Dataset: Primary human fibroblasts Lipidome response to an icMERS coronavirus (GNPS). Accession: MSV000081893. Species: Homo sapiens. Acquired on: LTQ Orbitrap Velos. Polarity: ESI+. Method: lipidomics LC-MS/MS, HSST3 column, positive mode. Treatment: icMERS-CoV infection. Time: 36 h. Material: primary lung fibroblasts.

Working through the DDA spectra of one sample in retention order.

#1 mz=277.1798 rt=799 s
<277.1783, 1.00> "C17H25O3+ (precursor)"; <155.1062, 0.50> "C9H15O2+"; <259.1686, 0.35> "C17H23O2+ (loss of H2O)"; <149.0593, 0.34> "C9H9O2+"; <221.1165, 0.30> "C13H17O3+ (loss of C4H8)"; <165.0904, 0.27> "C10H13O2+"; <191.0695, 0.15> "C11H11O3+ (loss of C6H14)"; <209.1293, 0.14>; <99.0439, 0.10> "C5H7O2+"; <113.0595, 0.10> "C6H9O2+"; <135.0800, 0.09> "C9H11O+"; <137.0957, 0.08> "C9H13O+"; <109.1009, 0.08> "C8H13+"; <219.1370, 0.07> "C14H19O2+ (loss of C3H6O)"; <175.1113, 0.06> "C12H15O+"; <95.0854, 0.06> "C7H11+"; <235.1685, 0.06> "C15H23O2+ (loss of C2H2O)"; <203.1062, 0.05> "C13H15O2+ (loss of C4H10O)"; <165.0540, 0.05> "C9H9O3+"; <259.2053, 0.05>; <231.1735, 0.04> "C16H23O+ (loss of CH2O2)"; <163.0749, 0.04> "C10H11O2+"
-> The ion is C17H25O3+. Confidence 0.98.

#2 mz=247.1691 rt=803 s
<247.1686, 1.00> "C16H23O2+ (precursor)"; <177.0904, 0.44> "C11H13O2+ (loss of C5H10)"; <229.1580, 0.15> "C16H21O+ (loss of H2O)"; <191.1061, 0.12> "C12H15O2+ (loss of C4H8)"; <149.0594, 0.06> "C9H9O2+ (loss of C7H14)"; <203.1425, 0.05> "C14H19O+ (loss of C2H4O)"; <201.1268, 0.05> "C14H17O+ (loss of C2H6O)"; <125.0958, 0.05> "C8H13O+"; <149.0957, 0.04> "C10H13O+ (loss of C6H10O)"; <175.1114, 0.03> "C12H15O+ (loss of C4H8O)"; <135.0801, 0.03> "C9H11O+"; <173.0956, 0.02> "C12H13O+ (loss of C4H10O)"; <163.0750, 0.02> "C10H11O2+ (loss of C6H12)"; <187.1112, 0.02> "C13H15O+ (loss of C3H8O)"; <219.1374, 0.02>; <189.1269, 0.01>; <163.1113, 0.01>; <107.0853, 0.01>; <151.0749, 0.01>; <159.0802, 0.01>; <121.0645, 0.01>; <200.1188, 0.01>
-> The ion is C16H23O2+. Confidence 1.00.

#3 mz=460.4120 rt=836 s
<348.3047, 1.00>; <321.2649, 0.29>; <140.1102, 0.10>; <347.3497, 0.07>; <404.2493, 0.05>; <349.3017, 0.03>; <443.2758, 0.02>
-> Unassigned.

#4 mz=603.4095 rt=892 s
<133.0855, 1.00> "C6H13O3+"; <277.2154, 0.87> "C18H29O2+"; <233.1890, 0.73> "C16H25O+"; <121.0644, 0.41> "C8H9O+"; <165.0904, 0.37> "C10H13O2+"; <147.0800, 0.23> "C10H11O+"; <177.1115, 0.19> "C8H17O4+"; <209.1165, 0.09> "C12H17O3+"; <149.0956, 0.08>; <259.2047, 0.07>; <131.0698, 0.06>; <191.1057, 0.05>; <163.1111, 0.05>; <275.2357, 0.04>; <193.1217, 0.03>; <167.1060, 0.03>; <175.0956, 0.03>; <211.1315, 0.03> "C12H19O3+"; <321.2413, 0.02> "C20H33O3+"; <198.9733, 0.02>; <135.0797, 0.02>
-> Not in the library, but it fragments like Nonoxynol-9 (CCCCCCCCCc1ccc(OCCOCCOCCOCCOCCOCCOCCOCCOCCO)cc1) offset by -14.0157 = -CH2. Likely C32H58O10, observed as [M+H]+. Suggests one CH2 fewer (demethylated form or lower homolog). The link is tentative.

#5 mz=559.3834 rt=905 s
<133.0856, 1.00> "C6H13O3+"; <277.2155, 0.88> "C18H29O2+"; <233.1891, 0.70> "C16H25O+"; <121.0645, 0.51> "C8H9O+"; <165.0905, 0.44> "C10H13O2+"; <147.0800, 0.22> "C10H11O+"; <177.1116, 0.18> "C8H17O4+"; <209.1165, 0.12> "C12H17O3+"; <149.0956, 0.07>; <259.2050, 0.05>; <131.0700, 0.05>; <191.1059, 0.04>; <163.1112, 0.04>; <167.1061, 0.03>; <321.2411, 0.03>; <275.2357, 0.02>; <119.0489, 0.02>; <193.1215, 0.02>; <93.0698, 0.02>; <559.3761, 0.02> "C30H55O9+ (precursor)"
-> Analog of Nonoxynol-9 (CCCCCCCCCc1ccc(OCCOCCOCCOCCOCCOCCOCCOCCOCCO)cc1); mass difference -58.0419, -C3H6O. Likely C30H54O9, observed as [M+H]+. The formula is firmer than the structure.

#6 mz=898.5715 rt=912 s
<103.0388, 1.00> "C4H7O3+"; <233.1891, 0.24> "C16H25O+"; <277.2155, 0.13> "C18H29O2+"; <121.0645, 0.10> "C8H9O+"; <147.0800, 0.09> "C10H11O+"; <165.0905, 0.05> "C10H13O2+"; <147.0647, 0.04> "C6H11O4+"; <133.0855, 0.04> "C6H13O3+"; <149.0955, 0.03>; <135.0801, 0.02>
-> Ion C44H84NO17+, likely [M+NH4]+ of C44H80O17; structure open. Confidence 0.97.
Structure candidates for C44H80O17 [M+NH4]+, most likely first: CCCCCCCCc1ccc(OCCOCCOCCOCCOCCOCCOCCOCCOCCOCCOCCOCCOCCOCCOCC(=O)O)cc1 19%; CC(C)(C)CC(C)(C)c1ccc(OCCOCCOCCOCCOCCOCCOCCOCCOCCOCCOCCOCCOCCOCCOCC(=O)O)cc1 (in silico) 9%; other 72%

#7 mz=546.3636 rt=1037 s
<103.0389, 1.00> "C4H7O3+"; <277.2158, 0.34> "C18H29O2+"; <165.0906, 0.25> "C10H13O2+"; <233.1894, 0.18> "C16H25O+"; <121.0646, 0.17> "C8H9O+"; <147.0649, 0.11> "C6H11O4+"; <209.1167, 0.10> "C12H17O3+"; <235.1170, 0.08> "C10H19O6+"; <133.0857, 0.07> "C6H13O3+"; <147.0802, 0.06> "C10H11O+"; <546.3618, 0.05> "C28H52NO9+ (precursor)"; <417.2114, 0.05> "C20H33O9+"; <191.0917, 0.03>; <321.2419, 0.03>
-> Ion C28H52NO9+, likely [M+NH4]+ of C28H48O9; structure open. Class: Benzene and substituted derivatives. Confidence 0.99.
Structure candidates for C28H48O9 [M+NH4]+, most likely first: CC(C)(C)CC(C)(C)c1ccc(OCCOCCOCCOCCOCCOCCOCC(=O)O)cc1 (in silico) 21%; other 79%

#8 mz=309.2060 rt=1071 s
<193.1217, 1.00> "C12H17O2+"; <119.0489, 0.65> "C8H7O+"; <277.1790, 0.60> "C17H25O3+ (loss of CH4O)"; <249.1843, 0.59> "C16H25O2+ (loss of C2H4O2)"; <221.1166, 0.53> "C13H17O3+ (loss of C5H12O)"; <135.0802, 0.52> "C9H11O+"; <175.1113, 0.47> "C12H15O+"; <109.1010, 0.37> "C8H13+"; <309.2042, 0.36> "C18H29O4+ (precursor)"; <179.1061, 0.33> "C11H15O2+"; <123.1166, 0.25> "C9H15+"; <253.1425, 0.25> "C14H21O4+ (loss of C4H8)"; <209.1166, 0.23> "C12H17O3+"; <133.1009, 0.21> "C10H13+"; <115.0388, 0.21> "C5H7O3+"; <95.0854, 0.20> "C7H11+"; <203.1061, 0.19>; <137.0593, 0.18> "C8H9O2+"; <165.0541, 0.18> "C9H9O3+"; <121.1009, 0.16> "C9H13+"; <149.1321, 0.13> "C11H17+"; <175.0751, 0.12>
-> The ion is C18H29O4+. Confidence 0.93.
